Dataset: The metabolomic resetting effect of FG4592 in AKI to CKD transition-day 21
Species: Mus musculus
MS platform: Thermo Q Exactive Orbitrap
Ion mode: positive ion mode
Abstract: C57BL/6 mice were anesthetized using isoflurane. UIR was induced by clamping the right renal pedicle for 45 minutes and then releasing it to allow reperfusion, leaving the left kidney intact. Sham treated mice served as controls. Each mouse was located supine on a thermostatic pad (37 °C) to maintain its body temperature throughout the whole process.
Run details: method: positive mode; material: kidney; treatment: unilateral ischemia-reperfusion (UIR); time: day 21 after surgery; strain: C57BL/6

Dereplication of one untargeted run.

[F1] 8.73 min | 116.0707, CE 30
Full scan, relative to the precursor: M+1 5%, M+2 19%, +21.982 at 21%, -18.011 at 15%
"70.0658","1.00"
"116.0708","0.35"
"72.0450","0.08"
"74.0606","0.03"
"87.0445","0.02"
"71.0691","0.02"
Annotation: Ion formula C5H10NO2+; adduct and structure open. Class: Carboxylic acids and derivatives. (p = 1.00).
Annotated peaks: 116.0708: C5H10NO2+ precursor; 72.0450: C3H6NO+ (loss of C2H4O); 70.0658: C4H8N+ (loss of CH2O2)

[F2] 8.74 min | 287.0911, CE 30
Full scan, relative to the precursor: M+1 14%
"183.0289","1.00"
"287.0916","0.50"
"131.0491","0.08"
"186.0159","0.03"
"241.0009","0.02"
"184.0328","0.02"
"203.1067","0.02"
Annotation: Ion C16H15O5+, likely [M+H]+ of C16H14O5; structure open. (p = 0.99).
Annotated peaks: 287.0916: C16H15O5+ precursor; 183.0289: C8H7O5+; 131.0491: C9H7O+

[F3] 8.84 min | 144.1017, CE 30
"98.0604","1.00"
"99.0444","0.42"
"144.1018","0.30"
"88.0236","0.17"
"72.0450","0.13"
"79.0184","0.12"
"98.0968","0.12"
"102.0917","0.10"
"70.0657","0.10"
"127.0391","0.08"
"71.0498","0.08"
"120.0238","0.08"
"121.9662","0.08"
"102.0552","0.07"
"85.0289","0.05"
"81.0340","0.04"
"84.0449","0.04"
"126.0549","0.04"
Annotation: Ion formula C7H14NO2+; adduct and structure open. (p = 0.99).
Annotated peaks: 144.1018: C7H14NO2+ precursor; 102.0917: C5H12NO+ (loss of C2H2O); 102.0552: C4H8NO2+ (loss of C3H6); 99.0444: C5H7O2+ (loss of C2H7N); 98.0968: C6H12N+ (loss of CH2O2); 98.0604: C5H8NO+ (loss of C2H6O); 85.0289: C4H5O2+ (loss of C3H9N); 79.0184: C5H3O+ (loss of C2H11NO); 72.0450: C3H6NO+ (loss of C4H8O); 71.0498: C4H7O+ (loss of C3H7NO); 70.0657: C4H8N+ (loss of C3H6O2)

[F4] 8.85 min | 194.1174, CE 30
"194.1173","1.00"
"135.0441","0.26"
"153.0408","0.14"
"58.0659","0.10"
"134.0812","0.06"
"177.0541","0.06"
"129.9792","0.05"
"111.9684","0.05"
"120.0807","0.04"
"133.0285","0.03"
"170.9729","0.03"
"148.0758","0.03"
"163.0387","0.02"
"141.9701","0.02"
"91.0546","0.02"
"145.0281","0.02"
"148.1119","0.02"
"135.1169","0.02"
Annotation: Ion formula C11H16NO2+; adduct and structure open. (p = 0.95).
Annotated peaks: 194.1173: C11H16NO2+ precursor; 148.1119: C10H14N+ (loss of CH2O2); 148.0758: C9H10NO+ (loss of C2H6O); 135.1169: C10H15+ (loss of CHNO2); 135.0441: C8H7O2+ (loss of C3H9N); 120.0807: C8H10N+ (loss of C3H6O2); 91.0546: C7H7+; 58.0659: C3H8N+

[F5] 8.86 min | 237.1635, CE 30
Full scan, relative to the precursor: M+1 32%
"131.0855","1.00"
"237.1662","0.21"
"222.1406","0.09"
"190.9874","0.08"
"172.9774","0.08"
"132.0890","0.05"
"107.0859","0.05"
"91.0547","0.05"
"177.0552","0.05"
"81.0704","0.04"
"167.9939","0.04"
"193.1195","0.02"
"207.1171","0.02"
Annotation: Ion formula C18H21+; adduct and structure open. (p = 0.99).
Structure candidates, most likely first: 1,1-bis(3,5-dimethylphenyl)ethanol, Cc1cc(C)cc(C(C)(O)c2cc(C)cc(C)c2)c1 as [M+H-H2O]+, p=8%; 4-[1-(3,4-dimethylphenyl)ethenyl]-1,2-dimethylbenzene, C=C(c1ccc(C)c(C)c1)c1ccc(C)c(C)c1 as [M+H]+, p=5%; 1-[1-(3,5-dimethylphenyl)ethenyl]-3,5-dimethylbenzene, C=C(c1cc(C)cc(C)c1)c1cc(C)cc(C)c1 as [M+H]+, p=4%; 1,1-bis(2,5-dimethylphenyl)ethanol, Cc1ccc(C)c(C(C)(O)c2cc(C)ccc2C)c1 as [M+H-H2O]+, p=3%; something else, p=80%
Annotated peaks: 237.1662: C18H21+ precursor; 131.0855: C10H11+; 107.0859: C8H11+; 91.0547: C7H7+

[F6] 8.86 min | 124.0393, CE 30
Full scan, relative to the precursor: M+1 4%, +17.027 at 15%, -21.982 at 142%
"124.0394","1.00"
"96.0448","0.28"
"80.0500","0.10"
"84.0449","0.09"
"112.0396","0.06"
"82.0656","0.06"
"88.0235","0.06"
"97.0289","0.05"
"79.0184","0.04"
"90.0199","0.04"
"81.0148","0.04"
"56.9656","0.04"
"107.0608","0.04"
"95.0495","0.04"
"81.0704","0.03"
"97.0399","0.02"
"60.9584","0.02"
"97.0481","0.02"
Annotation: Ion formula C6H6NO2+; adduct and structure open. (p = 1.00).
Structure candidates for C6H5NO2 [M+H]+, most likely first: nicotinic acid, O=C(O)c1cccnc1, p=30%; something else, p=70%
Annotated peaks: 124.0394: C6H6NO2+ precursor; 97.0289: C5H5O2+ (loss of HCN); 96.0448: C5H6NO+ (loss of CO); 80.0500: C5H6N+ (loss of CO2); 79.0184: C5H3O+ (loss of CH3NO)

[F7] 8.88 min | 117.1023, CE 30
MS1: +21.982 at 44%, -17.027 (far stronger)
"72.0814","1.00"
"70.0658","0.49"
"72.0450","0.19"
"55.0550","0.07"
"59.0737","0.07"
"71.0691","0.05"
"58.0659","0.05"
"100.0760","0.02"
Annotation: Ion formula C5H13N2O+; adduct and structure open. (p = 1.00).
Annotated peaks: 72.0814: C4H10N+ (loss of CH3NO); 72.0450: C3H6NO+ (loss of C2H7N); 70.0658: C4H8N+ (loss of CH5NO); 58.0659: C3H8N+ (loss of C2H5NO); 55.0550: C4H7+ (loss of CH6N2O)

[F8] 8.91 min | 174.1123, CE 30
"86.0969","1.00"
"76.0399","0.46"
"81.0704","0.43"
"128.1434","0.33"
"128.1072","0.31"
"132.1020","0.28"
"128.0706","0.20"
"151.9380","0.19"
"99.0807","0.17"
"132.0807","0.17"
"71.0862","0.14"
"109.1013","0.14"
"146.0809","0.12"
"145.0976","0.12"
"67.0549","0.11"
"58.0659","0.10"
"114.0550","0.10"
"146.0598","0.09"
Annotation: Ion C8H16NO3+, likely [M+H]+ of C8H15NO3; structure open. Class: Carboxylic acids and derivatives. (p = 0.95).
Annotated peaks: 146.0809: C6H12NO3+ (loss of C2H4); 132.1020: C6H14NO2+ (loss of C2H2O); 128.1072: C7H14NO+ (loss of CH2O2); 128.0706: C6H10NO2+ (loss of C2H6O); 114.0550: C5H8NO2+ (loss of C3H8O); 99.0807: C6H11O+ (loss of C2H5NO2); 86.0969: C5H12N+ (loss of C3H4O3); 81.0704: C6H9+ (loss of C2H7NO3); 76.0399: C2H6NO2+ (loss of C6H10O); 71.0862: C5H11+; 67.0549: C5H7+; 58.0659: C3H8N+

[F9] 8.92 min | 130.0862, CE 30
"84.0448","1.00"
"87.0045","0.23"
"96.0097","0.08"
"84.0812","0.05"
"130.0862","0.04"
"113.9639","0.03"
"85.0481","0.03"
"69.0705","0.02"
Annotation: Ion formula C6H12NO2+; adduct and structure open. (p = 1.00).
Annotated peaks: 130.0862: C6H12NO2+ precursor; 84.0812: C5H10N+ (loss of CH2O2); 84.0448: C4H6NO+ (loss of C2H6O)

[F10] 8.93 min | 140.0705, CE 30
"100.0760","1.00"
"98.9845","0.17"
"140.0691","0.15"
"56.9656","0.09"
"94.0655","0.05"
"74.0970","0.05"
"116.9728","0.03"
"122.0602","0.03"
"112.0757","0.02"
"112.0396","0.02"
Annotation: Ion formula C7H10NO2+; adduct and structure open. (p = 0.94).
Annotated peaks: 94.0655: C6H8N+ (loss of CH2O2)

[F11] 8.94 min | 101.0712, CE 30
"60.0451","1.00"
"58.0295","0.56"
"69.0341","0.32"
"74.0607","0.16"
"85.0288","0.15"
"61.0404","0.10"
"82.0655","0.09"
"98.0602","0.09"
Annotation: Ion formula C4H9N2O+; adduct and structure open. (p = 0.99).
Annotated peaks: 74.0607: C3H8NO+ (loss of HCN); 60.0451: C2H6NO+ (loss of C2H3N); 58.0295: C2H4NO+ (loss of C2H5N)

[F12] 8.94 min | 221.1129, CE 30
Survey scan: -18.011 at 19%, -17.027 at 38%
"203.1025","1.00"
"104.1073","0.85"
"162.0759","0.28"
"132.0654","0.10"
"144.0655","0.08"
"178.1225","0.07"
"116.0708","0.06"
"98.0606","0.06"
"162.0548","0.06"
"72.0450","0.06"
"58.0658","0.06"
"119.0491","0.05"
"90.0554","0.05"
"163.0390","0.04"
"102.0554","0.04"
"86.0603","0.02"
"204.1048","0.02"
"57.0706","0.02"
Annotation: Ion C8H17N2O5+, likely [M+H]+ of C8H16N2O5; structure open. (p = 0.85).
Structure candidates for C8H16N2O5 [M+H]+, most likely first: 5-amino-2-(2,3-dihydroxypropylamino)-5-oxopentanoic acid, NC(=O)CCC(NCC(O)CO)C(=O)O, p=8%; CC(NC(CCC(N)=O)C(=O)O)C(O)O, p=6%; something else, p=86%
Annotated peaks: 203.1025: C8H15N2O4+ (loss of H2O); 162.0759: C6H12NO4+ (loss of C2H5NO); 144.0655: C6H10NO3+ (loss of C2H7NO2); 132.0654: C5H10NO3+ (loss of C3H7NO2); 116.0708: C5H10NO2+; 104.1073: C5H14NO+; 98.0606: C5H8NO+; 90.0554: C3H8NO2+; 72.0450: C3H6NO+; 58.0658: C3H8N+

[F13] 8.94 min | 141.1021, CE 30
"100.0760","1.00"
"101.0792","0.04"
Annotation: Ion formula C7H13N2O+; adduct and structure open. (p = 1.00).
Annotated peaks: 100.0760: C5H10NO+ (loss of C2H3N)

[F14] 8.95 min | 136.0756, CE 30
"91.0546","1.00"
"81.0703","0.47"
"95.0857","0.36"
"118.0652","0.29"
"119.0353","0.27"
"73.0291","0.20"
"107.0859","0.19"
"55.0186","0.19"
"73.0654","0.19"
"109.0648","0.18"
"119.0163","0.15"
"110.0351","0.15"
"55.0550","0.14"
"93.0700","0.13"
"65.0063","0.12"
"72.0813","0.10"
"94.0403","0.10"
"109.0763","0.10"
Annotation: Ion formula C8H10NO+; adduct and structure open. (p = 0.99).
Annotated peaks: 118.0652: C8H8N+ (loss of H2O); 109.0648: C7H9O+ (loss of HCN); 93.0700: C7H9+ (loss of HNCO); 91.0546: C7H7+ (loss of CH3NO); 81.0703: C6H9+ (loss of C2HNO); 55.0550: C4H7+ (loss of C4H3NO); 55.0186: C3H3O+ (loss of C5H7N)

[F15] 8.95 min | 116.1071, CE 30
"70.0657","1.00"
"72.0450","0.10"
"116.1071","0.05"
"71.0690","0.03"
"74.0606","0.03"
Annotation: Ion formula C6H14NO+; adduct and structure open. (p = 1.00).
Annotated peaks: 116.1071: C6H14NO+ precursor; 72.0450: C3H6NO+ (loss of C3H8); 70.0657: C4H8N+ (loss of C2H6O)

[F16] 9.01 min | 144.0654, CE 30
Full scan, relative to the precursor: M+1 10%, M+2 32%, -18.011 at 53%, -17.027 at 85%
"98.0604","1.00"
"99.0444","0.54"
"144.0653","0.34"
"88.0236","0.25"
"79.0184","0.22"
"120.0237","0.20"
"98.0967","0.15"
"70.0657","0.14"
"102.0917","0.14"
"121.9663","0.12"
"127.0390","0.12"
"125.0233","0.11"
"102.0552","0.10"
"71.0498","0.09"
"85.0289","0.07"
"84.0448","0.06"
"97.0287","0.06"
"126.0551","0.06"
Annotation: Ion formula C6H10NO3+; adduct and structure open. (p = 0.98).
Annotated peaks: 144.0653: C6H10NO3+ precursor; 127.0390: C6H7O3+ (loss of NH3); 126.0551: C6H8NO2+ (loss of H2O); 102.0552: C4H8NO2+ (loss of C2H2O); 99.0444: C5H7O2+ (loss of CH3NO); 98.0604: C5H8NO+ (loss of CH2O2); 97.0287: C5H5O2+ (loss of CH5NO); 85.0289: C4H5O2+ (loss of C2H5NO); 84.0448: C4H6NO+ (loss of C2H4O2); 79.0184: C5H3O+ (loss of CH7NO2); 71.0498: C4H7O+ (loss of C2H3NO2); 70.0657: C4H8N+ (loss of C2H2O3)

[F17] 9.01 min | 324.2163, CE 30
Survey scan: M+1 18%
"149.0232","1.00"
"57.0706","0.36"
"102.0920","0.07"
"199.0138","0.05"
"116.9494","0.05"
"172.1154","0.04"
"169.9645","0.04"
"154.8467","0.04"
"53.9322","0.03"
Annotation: Ion formula C18H30NO4+; adduct and structure open. Class: Benzene and substituted derivatives. (p = 0.99).
Structure candidates for C18H26O4 [M+NH4]+, most likely first: Dipentyl phthalate, CCCCCOC(=O)c1ccccc1C(=O)OCCCCC, p=17%; CC(C)CCCOC(=O)c1ccccc1C(=O)OCC(C)C, p=10%; Monoisodecyl phthalate, CC(C)CCCCCCCOC(=O)c1ccccc1C(=O)O, p=7%; 1-O-hexyl 2-O-(2-methylpropyl) benzene-1,2-dicarboxylate, CCCCCCOC(=O)c1ccccc1C(=O)OCC(C)C, p=5%; Diisopentyl phthalate, CC(C)CCOC(=O)c1ccccc1C(=O)OCCC(C)C, p=5%; something else, p=56%
Annotated peaks: 149.0232: C8H5O3+; 57.0706: C4H9+

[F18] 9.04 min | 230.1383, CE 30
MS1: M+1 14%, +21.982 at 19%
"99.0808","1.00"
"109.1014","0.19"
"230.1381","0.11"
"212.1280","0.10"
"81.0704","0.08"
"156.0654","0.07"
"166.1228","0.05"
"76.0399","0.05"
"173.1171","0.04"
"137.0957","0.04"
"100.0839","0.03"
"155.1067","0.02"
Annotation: Ion formula C11H20NO4+; adduct and structure open. (p = 1.00).
Annotated peaks: 230.1381: C11H20NO4+ precursor; 212.1280: C11H18NO3+ (loss of H2O); 173.1171: C9H17O3+ (loss of C2H3NO); 166.1228: C10H16NO+ (loss of CH2O2 + H2O); 156.0654: C7H10NO3+ (loss of C4H10O); 109.1014: C8H13+; 99.0808: C6H11O+; 81.0704: C6H9+; 76.0399: C2H6NO2+

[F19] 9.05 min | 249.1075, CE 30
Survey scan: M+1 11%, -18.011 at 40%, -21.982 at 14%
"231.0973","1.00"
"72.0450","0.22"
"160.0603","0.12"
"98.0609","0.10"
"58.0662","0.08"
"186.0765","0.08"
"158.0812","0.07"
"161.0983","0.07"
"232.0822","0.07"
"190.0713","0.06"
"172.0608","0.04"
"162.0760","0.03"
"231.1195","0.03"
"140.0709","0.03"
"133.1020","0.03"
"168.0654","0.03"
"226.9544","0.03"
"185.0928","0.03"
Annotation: Ion C9H17N2O6+, likely [M+H]+ of C9H16N2O6; structure open. (p = 0.86).
Annotated peaks: 232.0822: C9H14NO6+ (loss of NH3); 231.0973: C9H15N2O5+ (loss of H2O); 190.0713: C7H12NO5+ (loss of C2H5NO); 186.0765: C8H12NO4+ (loss of CH5NO2); 160.0603: C6H10NO4+ (loss of C3H7NO2); 158.0812: C7H12NO3+ (loss of C2H5NO3); 98.0609: C5H8NO+; 72.0450: C3H6NO+; 58.0662: C3H8N+

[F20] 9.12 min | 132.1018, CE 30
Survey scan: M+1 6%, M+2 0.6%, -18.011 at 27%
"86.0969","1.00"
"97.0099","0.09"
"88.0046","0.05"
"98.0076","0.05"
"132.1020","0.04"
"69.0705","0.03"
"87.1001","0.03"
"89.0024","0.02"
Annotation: Ion C6H14NO2+, likely [M+H]+ of C6H13NO2; structure open. Class: Carboxylic acids and derivatives. (p = 0.99).
Structure candidates for C6H13NO2 [M+H]+, most likely first: Leucine, CC(C)CC(N)C(=O)O, p=13%; Isoleucine, CCC(C)C(N)C(=O)O, p=6%; Norleucine, CCCCC(N)C(=O)O, p=4%; something else, p=77%
Annotated peaks: 132.1020: C6H14NO2+ precursor; 86.0969: C5H12N+ (loss of CH2O2)

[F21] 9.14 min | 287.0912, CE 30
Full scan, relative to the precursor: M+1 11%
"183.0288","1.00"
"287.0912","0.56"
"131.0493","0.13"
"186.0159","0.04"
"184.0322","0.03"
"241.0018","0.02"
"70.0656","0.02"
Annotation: Ion C16H15O5+, likely [M+H]+ of C16H14O5; structure open. (p = 0.98).
Annotated peaks: 287.0912: C16H15O5+ precursor; 183.0288: C8H7O5+; 131.0493: C9H7O+

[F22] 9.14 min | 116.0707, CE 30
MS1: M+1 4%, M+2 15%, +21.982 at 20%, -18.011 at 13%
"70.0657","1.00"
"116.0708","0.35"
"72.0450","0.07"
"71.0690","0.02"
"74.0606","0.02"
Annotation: Ion formula C5H10NO2+; adduct and structure open. Class: Carboxylic acids and derivatives. (p = 1.00).
Annotated peaks: 116.0708: C5H10NO2+ precursor; 72.0450: C3H6NO+ (loss of C2H4O); 70.0657: C4H8N+ (loss of CH2O2)

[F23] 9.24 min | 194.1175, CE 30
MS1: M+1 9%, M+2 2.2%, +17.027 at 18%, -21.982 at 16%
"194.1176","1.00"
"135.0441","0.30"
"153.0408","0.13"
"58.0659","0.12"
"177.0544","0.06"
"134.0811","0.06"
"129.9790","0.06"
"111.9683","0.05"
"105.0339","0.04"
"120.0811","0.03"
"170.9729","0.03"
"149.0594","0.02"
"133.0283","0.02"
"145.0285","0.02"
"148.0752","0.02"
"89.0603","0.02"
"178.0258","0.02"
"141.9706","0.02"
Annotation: Ion formula C11H16NO2+; adduct and structure open. (p = 0.97).
Structure candidates for C11H15NO2 [M+H]+, most likely first: 1,3-Benzodioxolylbutanamine, CCC(N)Cc1ccc2c(c1)OCO2, p=10%; something else, p=90%
Annotated peaks: 194.1176: C11H16NO2+ precursor; 149.0594: C9H9O2+ (loss of C2H7N); 148.0752: C9H10NO+ (loss of C2H6O); 135.0441: C8H7O2+ (loss of C3H9N); 120.0811: C8H10N+ (loss of C3H6O2); 105.0339: C7H5O+ (loss of C4H11NO); 58.0659: C3H8N+

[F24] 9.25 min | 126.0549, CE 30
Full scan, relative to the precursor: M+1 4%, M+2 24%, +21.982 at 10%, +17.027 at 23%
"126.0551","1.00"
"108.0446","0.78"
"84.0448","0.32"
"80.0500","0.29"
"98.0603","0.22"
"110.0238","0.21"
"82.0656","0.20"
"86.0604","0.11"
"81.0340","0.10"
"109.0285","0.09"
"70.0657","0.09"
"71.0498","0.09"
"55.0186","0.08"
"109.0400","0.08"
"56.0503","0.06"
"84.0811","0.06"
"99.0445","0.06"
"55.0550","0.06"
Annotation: Ion formula C6H8NO2+; adduct and structure open. (p = 1.00).
Annotated peaks: 126.0551: C6H8NO2+ precursor; 110.0238: C5H4NO2+ (loss of CH4); 109.0285: C6H5O2+ (loss of NH3); 108.0446: C6H6NO+ (loss of H2O); 99.0445: C5H7O2+ (loss of HCN); 98.0603: C5H8NO+ (loss of CO); 84.0448: C4H6NO+ (loss of C2H2O); 82.0656: C5H8N+ (loss of CO2); 81.0340: C5H5O+ (loss of CH3NO); 80.0500: C5H6N+ (loss of CH2O2); 71.0498: C4H7O+ (loss of C2HNO); 70.0657: C4H8N+ (loss of C2O2); 56.0503: C3H6N+ (loss of C3H2O2); 55.0550: C4H7+ (loss of C2HNO2); 55.0186: C3H3O+ (loss of C3H5NO)

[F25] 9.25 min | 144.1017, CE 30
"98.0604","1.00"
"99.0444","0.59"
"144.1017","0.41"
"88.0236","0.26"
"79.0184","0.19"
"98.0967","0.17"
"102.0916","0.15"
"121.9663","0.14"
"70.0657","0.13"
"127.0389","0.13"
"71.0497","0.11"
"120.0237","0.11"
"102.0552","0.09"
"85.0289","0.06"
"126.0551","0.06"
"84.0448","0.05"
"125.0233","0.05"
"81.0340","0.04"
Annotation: Ion formula C7H14NO2+; adduct and structure open. (p = 0.99).
Annotated peaks: 144.1017: C7H14NO2+ precursor; 102.0916: C5H12NO+ (loss of C2H2O); 102.0552: C4H8NO2+ (loss of C3H6); 99.0444: C5H7O2+ (loss of C2H7N); 98.0967: C6H12N+ (loss of CH2O2); 98.0604: C5H8NO+ (loss of C2H6O); 85.0289: C4H5O2+ (loss of C3H9N); 84.0448: C4H6NO+ (loss of C3H8O); 81.0340: C5H5O+ (loss of C2H9NO); 79.0184: C5H3O+ (loss of C2H11NO); 71.0497: C4H7O+ (loss of C3H7NO); 70.0657: C4H8N+ (loss of C3H6O2)

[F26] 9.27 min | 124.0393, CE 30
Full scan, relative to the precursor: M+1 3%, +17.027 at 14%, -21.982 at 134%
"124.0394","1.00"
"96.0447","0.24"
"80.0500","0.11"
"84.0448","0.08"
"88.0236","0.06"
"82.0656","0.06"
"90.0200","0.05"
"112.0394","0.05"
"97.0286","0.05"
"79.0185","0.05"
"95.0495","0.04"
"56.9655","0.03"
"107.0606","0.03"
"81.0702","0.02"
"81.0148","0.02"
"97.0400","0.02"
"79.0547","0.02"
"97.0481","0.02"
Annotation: Ion formula C6H6NO2+; adduct and structure open. (p = 1.00).
Structure candidates for C6H5NO2 [M+H]+, most likely first: nicotinic acid, O=C(O)c1cccnc1, p=30%; something else, p=70%
Annotated peaks: 124.0394: C6H6NO2+ precursor; 97.0286: C5H5O2+ (loss of HCN); 96.0447: C5H6NO+ (loss of CO); 80.0500: C5H6N+ (loss of CO2); 79.0185: C5H3O+ (loss of CH3NO)

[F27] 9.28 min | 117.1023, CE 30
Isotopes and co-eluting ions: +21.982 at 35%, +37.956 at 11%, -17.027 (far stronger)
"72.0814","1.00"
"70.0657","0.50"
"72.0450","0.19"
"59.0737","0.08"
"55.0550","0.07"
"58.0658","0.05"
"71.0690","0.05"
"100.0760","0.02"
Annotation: Ion formula C5H13N2O+; adduct and structure open. (p = 1.00).
Annotated peaks: 72.0814: C4H10N+ (loss of CH3NO); 72.0450: C3H6NO+ (loss of C2H7N); 70.0657: C4H8N+ (loss of CH5NO); 58.0658: C3H8N+ (loss of C2H5NO); 55.0550: C4H7+ (loss of CH6N2O)

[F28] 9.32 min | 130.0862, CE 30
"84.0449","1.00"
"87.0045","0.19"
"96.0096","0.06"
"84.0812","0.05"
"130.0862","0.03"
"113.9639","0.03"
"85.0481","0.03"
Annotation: Ion formula C6H12NO2+; adduct and structure open. (p = 1.00).
Annotated peaks: 130.0862: C6H12NO2+ precursor; 84.0812: C5H10N+ (loss of CH2O2); 84.0449: C4H6NO+ (loss of C2H6O)

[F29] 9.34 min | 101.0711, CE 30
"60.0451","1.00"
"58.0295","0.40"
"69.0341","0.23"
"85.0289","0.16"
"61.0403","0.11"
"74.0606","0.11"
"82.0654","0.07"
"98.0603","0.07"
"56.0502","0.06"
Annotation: Ion formula C4H9N2O+; adduct and structure open. (p = 0.99).
Annotated peaks: 74.0606: C3H8NO+ (loss of HCN); 60.0451: C2H6NO+ (loss of C2H3N); 58.0295: C2H4NO+ (loss of C2H5N); 56.0502: C3H6N+ (loss of CH3NO)
